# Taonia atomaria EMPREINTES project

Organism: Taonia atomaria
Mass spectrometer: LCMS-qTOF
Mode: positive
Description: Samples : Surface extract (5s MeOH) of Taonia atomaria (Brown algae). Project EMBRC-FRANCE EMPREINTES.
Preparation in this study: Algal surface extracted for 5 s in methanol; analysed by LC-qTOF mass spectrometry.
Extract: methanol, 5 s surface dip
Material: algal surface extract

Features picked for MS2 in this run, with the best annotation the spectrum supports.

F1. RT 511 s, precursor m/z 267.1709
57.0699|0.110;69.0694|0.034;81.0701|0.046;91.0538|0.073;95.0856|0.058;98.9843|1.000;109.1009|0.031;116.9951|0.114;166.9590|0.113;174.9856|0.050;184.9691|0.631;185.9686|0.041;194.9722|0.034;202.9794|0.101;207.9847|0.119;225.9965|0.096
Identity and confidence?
Likely formula C12H27O4P ([M+H]+, ion C12H28O4P+). Likely class: Organic phosphoric acids and derivatives.
Fragment ions: m/z 98.9843 H4O4P+; m/z 95.0856 C7H11+; m/z 91.0538 C7H7+; m/z 81.0701 C6H9+; m/z 57.0699 C4H9+

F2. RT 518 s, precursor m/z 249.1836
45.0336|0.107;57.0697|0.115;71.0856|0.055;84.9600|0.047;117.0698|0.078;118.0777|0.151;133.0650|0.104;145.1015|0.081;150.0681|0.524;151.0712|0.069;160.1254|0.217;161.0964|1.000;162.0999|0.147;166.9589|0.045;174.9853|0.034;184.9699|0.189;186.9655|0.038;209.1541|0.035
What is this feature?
Likely formula C16H24O2 ([M+H]+, ion C16H25O2+).
Fragment ions: m/z 161.0964 C11H13O+ loss of C5H12O; m/z 145.1015 C11H13+; m/z 133.0650 C9H9O+; m/z 117.0698 C9H9+; m/z 71.0856 C5H11+; m/z 57.0697 C4H9+; m/z 45.0336 C2H5O+

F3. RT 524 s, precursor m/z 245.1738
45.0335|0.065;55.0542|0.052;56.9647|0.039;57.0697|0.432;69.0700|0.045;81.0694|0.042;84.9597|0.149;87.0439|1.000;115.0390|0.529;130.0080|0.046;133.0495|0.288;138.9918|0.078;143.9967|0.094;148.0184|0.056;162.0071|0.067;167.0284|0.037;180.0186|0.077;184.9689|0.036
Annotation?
Likely formula C13H24O4 ([M+H]+, ion C13H25O4+).
Fragment ions: m/z 133.0495 C5H9O4+; m/z 115.0390 C5H7O3+; m/z 87.0439 C4H7O2+; m/z 81.0694 C6H9+; m/z 69.0700 C5H9+; m/z 57.0697 C4H9+; m/z 55.0542 C4H7+; m/z 45.0335 C2H5O+

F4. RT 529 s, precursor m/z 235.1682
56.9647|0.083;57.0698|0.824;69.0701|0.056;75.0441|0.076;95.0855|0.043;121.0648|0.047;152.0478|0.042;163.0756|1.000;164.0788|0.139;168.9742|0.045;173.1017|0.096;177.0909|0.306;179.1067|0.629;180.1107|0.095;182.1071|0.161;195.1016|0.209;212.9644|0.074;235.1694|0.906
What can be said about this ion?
Likely formula C15H22O2 ([M+H]+, ion C15H23O2+).
Possible structures for C15H22O2 [M+H]+ (probability): 3,5-Ditert-butyl-4-hydroxybenzaldehyde, CC(C)(C)c1cc(C=O)cc(C(C)(C)C)c1O, p=0.14; 3,5-Di-tert-butylsalicylaldehyde, CC(C)(C)c1cc(C=O)c(O)c(C(C)(C)C)c1, p=0.11; 3,5-Di-tert-butylbenzoic acid, CC(C)(C)c1cc(C(=O)O)cc(C(C)(C)C)c1, p=0.08; none of these, p=0.67
Fragment ions: m/z 235.1694 C15H23O2+ (precursor); m/z 179.1067 C11H15O2+ loss of C4H8; m/z 177.0909 C11H13O2+ loss of C4H10; m/z 163.0756 C10H11O2+ loss of C5H12; m/z 121.0648 C8H9O+; m/z 95.0855 C7H11+; m/z 75.0441 C3H7O2+; m/z 69.0701 C5H9+; m/z 57.0698 C4H9+

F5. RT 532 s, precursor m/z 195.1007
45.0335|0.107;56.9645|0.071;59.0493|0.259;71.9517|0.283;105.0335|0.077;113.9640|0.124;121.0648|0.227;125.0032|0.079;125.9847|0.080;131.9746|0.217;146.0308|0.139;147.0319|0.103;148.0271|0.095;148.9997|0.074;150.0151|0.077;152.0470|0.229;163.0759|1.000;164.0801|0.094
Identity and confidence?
Likely formula C11H14O3 ([M+H]+, ion C11H15O3+).
Fragment ions: m/z 163.0759 C10H11O2+ loss of CH4O; m/z 121.0648 C8H9O+ loss of C3H6O2; m/z 105.0335 C7H5O+ loss of C4H10O2; m/z 59.0493 C3H7O+; m/z 45.0335 C2H5O+

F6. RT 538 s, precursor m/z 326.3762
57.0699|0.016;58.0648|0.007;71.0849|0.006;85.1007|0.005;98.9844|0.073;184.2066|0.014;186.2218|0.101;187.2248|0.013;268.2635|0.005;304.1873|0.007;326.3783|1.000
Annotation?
Didecyl-dimethylammonium, CCCCCCCCCC[N+](C)(C)CCCCCCCCCC or a close isomer (C22H48N, [M]+). Likely class: Organonitrogen compounds.
Possible structures for C22H48N [M]+ (probability): Didecyl-dimethylammonium, CCCCCCCCCC[N+](C)(C)CCCCCCCCCC, p=0.96; none of these, p=0.04
Fragment ions: m/z 326.3783 C22H48N+ (precursor); m/z 186.2218 C12H28N+; m/z 184.2066 C12H26N+; m/z 85.1007 C6H13+; m/z 71.0849 C5H11+; m/z 58.0648 C3H8N+; m/z 57.0699 C4H9+

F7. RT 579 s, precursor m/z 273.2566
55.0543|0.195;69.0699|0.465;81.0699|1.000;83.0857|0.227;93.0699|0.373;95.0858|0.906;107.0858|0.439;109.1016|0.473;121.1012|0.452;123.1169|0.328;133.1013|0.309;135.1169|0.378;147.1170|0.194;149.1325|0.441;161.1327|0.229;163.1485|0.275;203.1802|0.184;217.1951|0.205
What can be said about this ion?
Ion formula C20H33+; adduct and structure open.
Fragment ions: m/z 217.1951 C16H25+ loss of C4H8; m/z 203.1802 C15H23+ loss of C5H10; m/z 163.1485 C12H19+; m/z 161.1327 C12H17+; m/z 149.1325 C11H17+; m/z 147.1170 C11H15+; m/z 135.1169 C10H15+; m/z 133.1013 C10H13+; m/z 123.1169 C9H15+; m/z 121.1012 C9H13+; m/z 109.1016 C8H13+; m/z 107.0858 C8H11+; m/z 95.0858 C7H11+; m/z 93.0699 C7H9+; m/z 83.0857 C6H11+; m/z 81.0699 C6H9+; m/z 69.0699 C5H9+; m/z 55.0543 C4H7+

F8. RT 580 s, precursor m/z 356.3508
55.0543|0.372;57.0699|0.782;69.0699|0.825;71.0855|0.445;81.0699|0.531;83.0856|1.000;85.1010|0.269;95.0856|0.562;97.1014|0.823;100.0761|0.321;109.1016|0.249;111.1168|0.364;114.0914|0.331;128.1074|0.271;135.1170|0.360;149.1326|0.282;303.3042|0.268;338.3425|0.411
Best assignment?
Likely formula C22H45NO2 ([M+H]+, ion C22H46NO2+). Likely class: Fatty Acyls.
Fragment ions: m/z 338.3425 C22H44NO+ loss of H2O; m/z 303.3042 C22H39+ loss of 2 H2O + NH3; m/z 149.1326 C11H17+; m/z 135.1170 C10H15+; m/z 128.1074 C7H14NO+; m/z 114.0914 C6H12NO+; m/z 111.1168 C8H15+; m/z 109.1016 C8H13+; m/z 100.0761 C5H10NO+; m/z 97.1014 C7H13+; m/z 95.0856 C7H11+; m/z 85.1010 C6H13+; m/z 83.0856 C6H11+; m/z 81.0699 C6H9+; m/z 71.0855 C5H11+; m/z 69.0699 C5H9+; m/z 57.0699 C4H9+; m/z 55.0543 C4H7+

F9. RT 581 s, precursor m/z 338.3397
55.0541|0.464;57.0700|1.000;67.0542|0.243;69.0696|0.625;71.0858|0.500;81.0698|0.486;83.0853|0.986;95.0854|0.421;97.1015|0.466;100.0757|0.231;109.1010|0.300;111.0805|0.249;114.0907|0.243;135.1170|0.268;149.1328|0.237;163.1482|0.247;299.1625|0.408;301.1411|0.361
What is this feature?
Ion formula C22H44NO+; adduct and structure open. Likely class: Fatty Acyls. May be an in-source fragment of F8.
Fragment ions: m/z 163.1482 C12H19+; m/z 149.1328 C11H17+; m/z 135.1170 C10H15+; m/z 114.0907 C6H12NO+; m/z 111.0805 C7H11O+; m/z 109.1010 C8H13+; m/z 100.0757 C5H10NO+; m/z 97.1015 C7H13+; m/z 95.0854 C7H11+; m/z 83.0853 C6H11+; m/z 81.0698 C6H9+; m/z 71.0858 C5H11+; m/z 69.0696 C5H9+; m/z 67.0542 C5H7+; m/z 57.0700 C4H9+; m/z 55.0541 C4H7+

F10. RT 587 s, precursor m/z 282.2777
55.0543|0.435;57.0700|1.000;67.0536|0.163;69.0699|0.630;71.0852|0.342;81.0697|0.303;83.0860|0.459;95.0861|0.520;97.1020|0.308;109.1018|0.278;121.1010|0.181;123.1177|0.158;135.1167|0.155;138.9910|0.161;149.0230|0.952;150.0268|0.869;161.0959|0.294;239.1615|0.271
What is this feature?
Ion formula C18H36NO+; adduct and structure open.
Fragment ions: m/z 135.1167 C10H15+; m/z 123.1177 C9H15+; m/z 121.1010 C9H13+; m/z 109.1018 C8H13+; m/z 97.1020 C7H13+; m/z 95.0861 C7H11+; m/z 83.0860 C6H11+; m/z 81.0697 C6H9+; m/z 71.0852 C5H11+; m/z 69.0699 C5H9+; m/z 67.0536 C5H7+; m/z 57.0700 C4H9+; m/z 55.0543 C4H7+

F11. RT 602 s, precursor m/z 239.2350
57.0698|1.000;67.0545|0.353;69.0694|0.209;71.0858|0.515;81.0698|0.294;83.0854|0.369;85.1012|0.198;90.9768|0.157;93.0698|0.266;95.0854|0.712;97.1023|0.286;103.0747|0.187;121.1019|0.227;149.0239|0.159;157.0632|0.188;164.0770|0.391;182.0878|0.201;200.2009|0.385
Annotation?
Ion formula C16H31O+; adduct and structure open.
Fragment ions: m/z 121.1019 C9H13+; m/z 97.1023 C7H13+; m/z 95.0854 C7H11+; m/z 93.0698 C7H9+; m/z 85.1012 C6H13+; m/z 83.0854 C6H11+; m/z 81.0698 C6H9+; m/z 71.0858 C5H11+; m/z 69.0694 C5H9+; m/z 67.0545 C5H7+; m/z 57.0698 C4H9+

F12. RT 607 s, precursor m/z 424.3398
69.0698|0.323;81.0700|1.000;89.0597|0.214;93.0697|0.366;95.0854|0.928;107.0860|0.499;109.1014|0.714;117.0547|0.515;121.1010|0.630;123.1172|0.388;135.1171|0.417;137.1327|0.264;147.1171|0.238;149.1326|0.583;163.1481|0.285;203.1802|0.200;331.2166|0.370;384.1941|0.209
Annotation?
Likely formula C25H42O4 ([M+NH4]+, ion C25H46NO4+). Likely class: Prenol lipids.
Fragment ions: m/z 203.1802 C15H23+; m/z 163.1481 C12H19+; m/z 149.1326 C11H17+; m/z 147.1171 C11H15+; m/z 137.1327 C10H17+; m/z 135.1171 C10H15+; m/z 123.1172 C9H15+; m/z 121.1010 C9H13+; m/z 117.0547 C5H9O3+; m/z 109.1014 C8H13+; m/z 107.0860 C8H11+; m/z 95.0854 C7H11+; m/z 93.0697 C7H9+; m/z 81.0700 C6H9+; m/z 69.0698 C5H9+

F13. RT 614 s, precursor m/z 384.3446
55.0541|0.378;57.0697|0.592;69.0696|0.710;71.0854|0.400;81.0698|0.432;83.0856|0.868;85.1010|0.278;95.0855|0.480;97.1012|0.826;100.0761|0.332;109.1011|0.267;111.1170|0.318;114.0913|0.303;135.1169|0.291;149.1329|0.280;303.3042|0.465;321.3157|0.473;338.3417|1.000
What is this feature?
Likely formula C23H45NO3 ([M+H]+, ion C23H46NO3+).
Fragment ions: m/z 338.3417 C22H44NO+ loss of CH2O2; m/z 321.3157 C22H41O+ loss of CH5NO2; m/z 303.3042 C22H39+ loss of CH7NO3; m/z 149.1329 C11H17+; m/z 135.1169 C10H15+; m/z 114.0913 C6H12NO+; m/z 111.1170 C8H15+; m/z 109.1011 C8H13+; m/z 100.0761 C5H10NO+; m/z 97.1012 C7H13+; m/z 95.0855 C7H11+; m/z 85.1010 C6H13+; m/z 83.0856 C6H11+; m/z 81.0698 C6H9+; m/z 71.0854 C5H11+; m/z 69.0696 C5H9+; m/z 57.0697 C4H9+; m/z 55.0541 C4H7+

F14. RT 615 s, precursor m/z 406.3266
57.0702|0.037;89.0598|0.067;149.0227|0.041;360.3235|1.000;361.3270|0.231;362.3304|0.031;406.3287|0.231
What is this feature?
Ion formula C23H45NNaO3+; adduct and structure open. This ion alone may not settle the call.
Fragment ions: m/z 406.3287 C23H45NNaO3+ (precursor); m/z 360.3235 C22H43NNaO+ loss of CH2O2

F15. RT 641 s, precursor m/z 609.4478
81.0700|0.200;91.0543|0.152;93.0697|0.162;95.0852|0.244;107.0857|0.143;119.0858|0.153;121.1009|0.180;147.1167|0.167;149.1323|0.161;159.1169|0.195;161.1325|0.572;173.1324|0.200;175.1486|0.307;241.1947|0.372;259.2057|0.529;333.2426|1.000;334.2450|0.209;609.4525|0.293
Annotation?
Best ion formula, uncertain: C39H61O5+.
Fragment ions: m/z 609.4525 C39H61O5+ (precursor); m/z 333.2426 C21H33O3+; m/z 259.2057 C18H27O+; m/z 241.1947 C18H25+; m/z 175.1486 C13H19+; m/z 173.1324 C13H17+; m/z 161.1325 C12H17+; m/z 159.1169 C12H15+; m/z 149.1323 C11H17+; m/z 147.1167 C11H15+; m/z 121.1009 C9H13+; m/z 119.0858 C9H11+; m/z 107.0857 C8H11+; m/z 95.0852 C7H11+; m/z 93.0697 C7H9+; m/z 91.0543 C7H7+; m/z 81.0700 C6H9+

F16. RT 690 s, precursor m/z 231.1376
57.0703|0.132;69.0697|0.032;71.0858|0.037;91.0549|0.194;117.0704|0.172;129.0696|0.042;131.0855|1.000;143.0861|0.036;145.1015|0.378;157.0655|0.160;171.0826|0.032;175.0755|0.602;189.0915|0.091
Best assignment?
Ion formula C15H19O2+; adduct and structure open.
Fragment ions: m/z 189.0915 C12H13O2+ loss of C3H6; m/z 175.0755 C11H11O2+ loss of C4H8; m/z 157.0655 C11H9O+ loss of C4H10O; m/z 145.1015 C11H13+ loss of C4H6O2; m/z 131.0855 C10H11+; m/z 129.0696 C10H9+; m/z 117.0704 C9H9+; m/z 91.0549 C7H7+; m/z 57.0703 C4H9+

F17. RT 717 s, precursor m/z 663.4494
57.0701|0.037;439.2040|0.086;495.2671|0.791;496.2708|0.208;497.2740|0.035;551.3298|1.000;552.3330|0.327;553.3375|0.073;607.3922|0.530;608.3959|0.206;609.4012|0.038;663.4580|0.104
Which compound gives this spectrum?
Level 2: Tris(2,4-di-tert-butylphenyl)phosphate | C42H63O4P | [M+H]+ | CC(C)(C)c1ccc(OP(=O)(Oc2ccc(C(C)(C)C)cc2C(C)(C)C)Oc2ccc(C(C)(C)C)cc2C(C)(C)C)c(C(C)(C)C)c1. Class: Organic acids and derivatives > Organic phosphoric acids and derivatives.
Fragment ions: m/z 663.4580 C42H64O4P+ (precursor); m/z 607.3922 C38H56O4P+ loss of C4H8; m/z 551.3298 C34H48O4P+; m/z 495.2671 C30H40O4P+; m/z 439.2040 C26H32O4P+

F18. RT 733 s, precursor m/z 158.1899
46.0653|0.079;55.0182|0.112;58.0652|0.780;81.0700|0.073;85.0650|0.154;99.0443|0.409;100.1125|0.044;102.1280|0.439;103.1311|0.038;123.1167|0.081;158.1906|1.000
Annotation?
Ion formula C10H24N+; adduct and structure open. Likely class: Organonitrogen compounds.
Possible structures (probability): dibutyl(dimethyl)azanium, CCCC[N+](C)(C)CCCC as [M]+, p=0.30; N-butyl-N-ethylbutan-1-amine, CCCCN(CC)CCCC as [M+H]+, p=0.05; none of these, p=0.65
Fragment ions: m/z 158.1906 C10H24N+ (precursor); m/z 102.1280 C6H16N+ loss of C4H8; m/z 100.1125 C6H14N+ loss of C4H10; m/z 58.0652 C3H8N+; m/z 46.0653 C2H8N+

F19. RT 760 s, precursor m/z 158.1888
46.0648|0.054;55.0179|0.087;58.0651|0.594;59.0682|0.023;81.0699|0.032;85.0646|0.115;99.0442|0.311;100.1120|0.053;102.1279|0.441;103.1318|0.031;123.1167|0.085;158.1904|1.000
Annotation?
Ion formula C10H24N+; adduct and structure open. Likely class: Organonitrogen compounds.
Possible structures (probability): dibutyl(dimethyl)azanium, CCCC[N+](C)(C)CCCC as [M]+, p=0.30; N-butyl-N-ethylbutan-1-amine, CCCCN(CC)CCCC as [M+H]+, p=0.05; none of these, p=0.65
Fragment ions: m/z 158.1904 C10H24N+ (precursor); m/z 102.1279 C6H16N+ loss of C4H8; m/z 100.1120 C6H14N+ loss of C4H10; m/z 58.0651 C3H8N+; m/z 46.0648 C2H8N+

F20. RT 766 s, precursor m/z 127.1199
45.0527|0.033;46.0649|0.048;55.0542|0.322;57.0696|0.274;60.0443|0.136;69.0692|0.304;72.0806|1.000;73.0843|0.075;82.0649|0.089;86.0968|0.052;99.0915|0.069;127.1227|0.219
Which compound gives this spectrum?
Likely formula C7H14N2 ([M+H]+, ion C7H15N2+).
Fragment ions: m/z 127.1227 C7H15N2+ (precursor); m/z 99.0915 C5H11N2+ loss of C2H4; m/z 86.0968 C5H12N+ loss of C2H3N; m/z 82.0649 C5H8N+ loss of C2H7N; m/z 72.0806 C4H10N+ loss of C3H5N; m/z 69.0692 C5H9+ loss of C2H6N2; m/z 57.0696 C4H9+ loss of C3H6N2; m/z 55.0542 C4H7+ loss of C3H8N2; m/z 46.0649 C2H8N+ loss of C5H7N
